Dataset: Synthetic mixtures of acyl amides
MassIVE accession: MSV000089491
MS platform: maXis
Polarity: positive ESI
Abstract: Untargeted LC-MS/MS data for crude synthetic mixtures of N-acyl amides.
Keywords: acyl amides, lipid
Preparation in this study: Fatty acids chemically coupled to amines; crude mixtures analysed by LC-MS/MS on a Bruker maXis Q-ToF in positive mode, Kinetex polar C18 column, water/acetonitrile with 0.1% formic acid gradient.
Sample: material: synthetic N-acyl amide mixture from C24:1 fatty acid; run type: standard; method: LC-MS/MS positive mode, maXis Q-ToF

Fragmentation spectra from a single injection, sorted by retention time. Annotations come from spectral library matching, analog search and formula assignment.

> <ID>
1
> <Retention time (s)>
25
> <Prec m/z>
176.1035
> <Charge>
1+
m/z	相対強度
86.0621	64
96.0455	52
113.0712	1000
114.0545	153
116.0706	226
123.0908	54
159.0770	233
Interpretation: [M+H]+ of Citrulline (C6H13N3O3); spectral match. NC(=O)NCCCC(N)C(=O)O. Compound class: Organic acids and derivatives > Carboxylic acids and derivatives.
Assigned peaks: 96.0455 C5H6NO+ loss of CH8N2O2; 113.0712 C5H9N2O+ loss of CH5NO2; 114.0545 C5H8NO2+ loss of CH6N2O; 116.0706 C5H10NO2+ from *CCCC(N)C(=O)O; 159.0770 C6H11N2O3+ loss of NH3

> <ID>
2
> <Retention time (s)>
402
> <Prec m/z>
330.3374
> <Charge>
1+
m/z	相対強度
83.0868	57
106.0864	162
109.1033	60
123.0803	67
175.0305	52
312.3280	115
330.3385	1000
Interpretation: The ion is C20H44NO2+.
Assigned peaks: 106.0864 C4H12NO2+; 312.3280 C20H42NO+ loss of H2O; 330.3385 precursor
Structure candidates, most likely first: eicosanoate, CCCCCCCCCCCCCCCCCCCC(=O)O as [M+NH4]+, p=19%; 2-(dimethylamino)octadecane-3,5-diol, CCCCCCCCCCCCCC(O)CC(O)C(C)N(C)C as [M+H]+, p=5%; none of these, p=76%

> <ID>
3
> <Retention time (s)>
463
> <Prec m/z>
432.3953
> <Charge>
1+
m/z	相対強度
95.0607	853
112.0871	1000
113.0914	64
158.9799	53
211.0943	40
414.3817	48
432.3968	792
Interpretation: Ion C27H50N3O+, likely [M+H]+ of C27H49N3O; structure open. Likely class: Fatty Acyls.
Assigned peaks: 95.0607 C5H7N2+; 112.0871 C5H10N3+; 432.3968 precursor
Structure candidates for C27H49N3O [M+H]+, most likely first: CCCCCCCCCCC=CCCCCCCCCCC(=O)NCCc1ncc[nH]1 (in silico), p=9%; none of these, p=91%

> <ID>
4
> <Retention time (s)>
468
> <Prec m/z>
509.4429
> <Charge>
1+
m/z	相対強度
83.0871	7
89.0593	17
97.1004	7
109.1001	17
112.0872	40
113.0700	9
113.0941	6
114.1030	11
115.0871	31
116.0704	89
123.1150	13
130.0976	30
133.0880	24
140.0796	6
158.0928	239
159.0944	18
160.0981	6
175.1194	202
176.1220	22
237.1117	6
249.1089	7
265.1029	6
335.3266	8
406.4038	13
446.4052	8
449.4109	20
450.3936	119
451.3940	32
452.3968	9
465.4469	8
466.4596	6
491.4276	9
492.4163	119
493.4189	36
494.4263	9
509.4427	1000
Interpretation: Ion C29H57N4O3+, likely [M+H]+ of C29H56N4O3; structure open. Likely class: Carboxylic acids and derivatives.
Assigned peaks: 112.0872 C5H10N3+; 114.1030 C5H12N3+; 115.0871 C5H11N2O+; 116.0704 C5H10NO2+; 130.0976 C5H12N3O+; 158.0928 C6H12N3O2+; 175.1194 C6H15N4O2+; 449.4109 C28H53N2O2+ loss of CH4N2O; 492.4163 C29H54N3O3+ loss of NH3; 509.4427 precursor

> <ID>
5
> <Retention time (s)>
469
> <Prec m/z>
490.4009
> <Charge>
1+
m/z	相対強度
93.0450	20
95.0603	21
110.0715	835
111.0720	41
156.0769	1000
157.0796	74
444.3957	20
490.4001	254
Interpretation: The ion is C29H52N3O3+.
Assigned peaks: 110.0715 C5H8N3+; 156.0769 C6H10N3O2+; 490.4001 precursor

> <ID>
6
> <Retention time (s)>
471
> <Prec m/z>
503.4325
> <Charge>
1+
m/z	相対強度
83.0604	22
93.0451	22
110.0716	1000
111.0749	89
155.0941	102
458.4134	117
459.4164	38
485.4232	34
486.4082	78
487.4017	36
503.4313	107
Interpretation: Ion C30H55N4O2+, likely [M+H]+ of C30H54N4O2; structure open. Likely class: Carboxylic acids and derivatives.
Assigned peaks: 110.0716 C5H8N3+; 458.4134 C29H52N3O+ loss of CH3NO; 486.4082 C30H52N3O2+ loss of NH3; 503.4313 precursor
Structure candidates for C30H54N4O2 [M+H]+, most likely first: CCCCCCCCC=CCCCCCCCCCCCCCC(=O)NC(Cc1cnc[nH]1)C(N)=O (in silico), p=18%; CCCCCCCCC=CCCCCCCCCCCCCCC(=O)NC(=O)C(N)Cc1cnc[nH]1 (in silico), p=5%; none of these, p=77%

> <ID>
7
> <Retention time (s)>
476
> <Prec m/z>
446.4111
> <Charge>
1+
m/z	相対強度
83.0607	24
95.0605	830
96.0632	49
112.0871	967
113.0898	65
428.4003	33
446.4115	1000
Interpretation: Ion C28H52N3O+, likely [M+H]+ of C28H51N3O; structure open. Likely class: Fatty Acyls.
Assigned peaks: 95.0605 C5H7N2+; 112.0871 C5H10N3+; 446.4115 precursor
Structure candidates for C28H51N3O [M+H]+, most likely first: C=CCCCCCCCCCCCCCCCCCCCCC(=O)NCCc1ncc[nH]1 (in silico), p=19%; none of these, p=81%

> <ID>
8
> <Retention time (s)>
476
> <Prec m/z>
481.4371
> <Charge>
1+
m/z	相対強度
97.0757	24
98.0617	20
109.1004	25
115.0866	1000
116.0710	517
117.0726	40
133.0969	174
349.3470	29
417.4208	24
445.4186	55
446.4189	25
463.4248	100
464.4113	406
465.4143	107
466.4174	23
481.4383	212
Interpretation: Ion C29H57N2O3+, likely [M+H]+ of C29H56N2O3; structure open. Likely class: Carboxylic acids and derivatives.
Assigned peaks: 115.0866 C5H11N2O+; 116.0710 C5H10NO2+; 133.0969 C5H13N2O2+; 463.4248 C29H55N2O2+ loss of H2O; 464.4113 C29H54NO3+ loss of NH3; 481.4383 precursor

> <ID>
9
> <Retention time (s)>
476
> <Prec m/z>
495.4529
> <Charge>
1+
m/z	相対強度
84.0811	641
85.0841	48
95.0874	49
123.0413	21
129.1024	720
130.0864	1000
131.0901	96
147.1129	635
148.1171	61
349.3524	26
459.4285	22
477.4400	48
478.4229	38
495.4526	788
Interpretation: Ion C30H59N2O3+, likely [M+H]+ of C30H58N2O3; structure open. Likely class: Carboxylic acids and derivatives.
Assigned peaks: 84.0811 C5H10N+; 129.1024 C6H13N2O+; 130.0864 C6H12NO2+; 147.1129 C6H15N2O2+; 477.4400 C30H57N2O2+ loss of H2O; 495.4526 precursor

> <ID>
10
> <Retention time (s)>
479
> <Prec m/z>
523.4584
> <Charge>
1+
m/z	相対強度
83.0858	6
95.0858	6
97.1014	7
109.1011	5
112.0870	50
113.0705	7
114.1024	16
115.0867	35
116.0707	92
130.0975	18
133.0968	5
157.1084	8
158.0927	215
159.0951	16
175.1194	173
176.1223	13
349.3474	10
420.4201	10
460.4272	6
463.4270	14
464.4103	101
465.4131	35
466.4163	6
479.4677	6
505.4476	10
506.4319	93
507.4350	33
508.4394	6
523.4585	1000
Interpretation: Ion C30H59N4O3+, likely [M+H]+ of C30H58N4O3; structure open. Likely class: Carboxylic acids and derivatives.
Assigned peaks: 112.0870 C5H10N3+; 114.1024 C5H12N3+; 115.0867 C5H11N2O+; 116.0707 C5H10NO2+; 130.0975 C5H12N3O+; 158.0927 C6H12N3O2+; 175.1194 C6H15N4O2+; 349.3474 C24H45O+ loss of C6H14N4O2; 420.4201 C28H54NO+ loss of C2H5N3O2; 463.4270 C29H55N2O2+ loss of CH4N2O; 464.4103 C29H54NO3+ loss of CH5N3; 505.4476 C30H57N4O2+ loss of H2O; 506.4319 C30H56N3O3+ loss of NH3; 523.4585 precursor

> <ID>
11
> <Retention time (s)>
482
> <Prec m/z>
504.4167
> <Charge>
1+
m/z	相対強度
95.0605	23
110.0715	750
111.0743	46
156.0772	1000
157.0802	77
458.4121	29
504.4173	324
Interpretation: The ion is C30H54N3O3+. Likely class: Carboxylic acids and derivatives.
Assigned peaks: 110.0715 C5H8N3+; 156.0772 C6H10N3O2+; 504.4173 precursor

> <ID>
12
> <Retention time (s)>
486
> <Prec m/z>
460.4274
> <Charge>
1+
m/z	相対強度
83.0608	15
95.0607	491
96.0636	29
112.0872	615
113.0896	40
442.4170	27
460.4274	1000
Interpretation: Ion C29H54N3O+, likely [M+H]+ of C29H53N3O; structure open. Likely class: Fatty Acyls.
Assigned peaks: 95.0607 C5H7N2+; 112.0872 C5H10N3+; 442.4170 C29H52N3+ loss of H2O; 460.4274 precursor
Structure candidates for C29H53N3O [M+H]+, most likely first: C=CCCCCCCCCCCCCCCCCCCCCCC(=O)NCCc1ncc[nH]1 (in silico), p=17%; none of these, p=83%

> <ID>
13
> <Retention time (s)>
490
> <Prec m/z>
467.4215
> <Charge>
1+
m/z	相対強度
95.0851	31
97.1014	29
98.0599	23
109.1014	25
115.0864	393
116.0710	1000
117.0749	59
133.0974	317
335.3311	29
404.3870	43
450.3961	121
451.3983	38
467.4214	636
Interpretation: Ion C28H55N2O3+, likely [M+H]+ of C28H54N2O3; structure open. Likely class: Carboxylic acids and derivatives.
Assigned peaks: 115.0864 C5H11N2O+; 116.0710 C5H10NO2+; 133.0974 C5H13N2O2+; 450.3961 C28H52NO3+ loss of NH3; 467.4214 precursor

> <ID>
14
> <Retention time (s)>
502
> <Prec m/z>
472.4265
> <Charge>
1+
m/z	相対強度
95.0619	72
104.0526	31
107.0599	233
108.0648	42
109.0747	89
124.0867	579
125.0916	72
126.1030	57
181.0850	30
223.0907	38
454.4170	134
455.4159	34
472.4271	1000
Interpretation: The ion is C30H54N3O+.
Assigned peaks: 107.0599 C6H7N2+; 124.0867 C6H10N3+; 126.1030 C6H12N3+; 454.4170 C30H52N3+ loss of H2O; 472.4271 precursor

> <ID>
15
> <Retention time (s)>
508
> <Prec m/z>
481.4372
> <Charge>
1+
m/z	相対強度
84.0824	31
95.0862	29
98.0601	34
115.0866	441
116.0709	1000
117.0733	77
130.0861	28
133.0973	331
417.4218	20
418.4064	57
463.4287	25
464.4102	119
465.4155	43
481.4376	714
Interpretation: Ion C29H57N2O3+, likely [M+H]+ of C29H56N2O3; structure open. Likely class: Carboxylic acids and derivatives.
Assigned peaks: 115.0866 C5H11N2O+; 116.0709 C5H10NO2+; 133.0973 C5H13N2O2+; 418.4064 C28H52NO+ loss of CH5NO2; 464.4102 C29H54NO3+ loss of NH3; 481.4376 precursor

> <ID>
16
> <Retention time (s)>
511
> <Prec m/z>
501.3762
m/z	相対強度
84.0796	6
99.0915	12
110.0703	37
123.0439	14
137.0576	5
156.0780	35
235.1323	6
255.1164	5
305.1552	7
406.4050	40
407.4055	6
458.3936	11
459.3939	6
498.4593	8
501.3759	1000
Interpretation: Unknown.

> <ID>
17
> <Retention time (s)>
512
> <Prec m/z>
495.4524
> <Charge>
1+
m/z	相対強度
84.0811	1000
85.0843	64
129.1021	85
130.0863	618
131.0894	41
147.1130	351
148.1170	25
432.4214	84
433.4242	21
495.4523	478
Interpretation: Ion C30H59N2O3+, likely [M+H]+ of C30H58N2O3; structure open. Likely class: Carboxylic acids and derivatives.
Assigned peaks: 84.0811 C5H10N+; 129.1021 C6H13N2O+; 130.0863 C6H12NO2+; 147.1130 C6H15N2O2+; 432.4214 C29H54NO+ loss of CH5NO2; 495.4523 precursor

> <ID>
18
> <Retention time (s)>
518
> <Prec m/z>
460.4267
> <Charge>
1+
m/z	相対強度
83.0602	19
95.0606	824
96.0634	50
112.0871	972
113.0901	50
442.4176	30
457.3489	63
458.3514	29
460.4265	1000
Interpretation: The ion is C29H54N3O+. Likely class: Fatty Acyls.
Assigned peaks: 95.0606 C5H7N2+; 112.0871 C5H10N3+; 460.4265 precursor
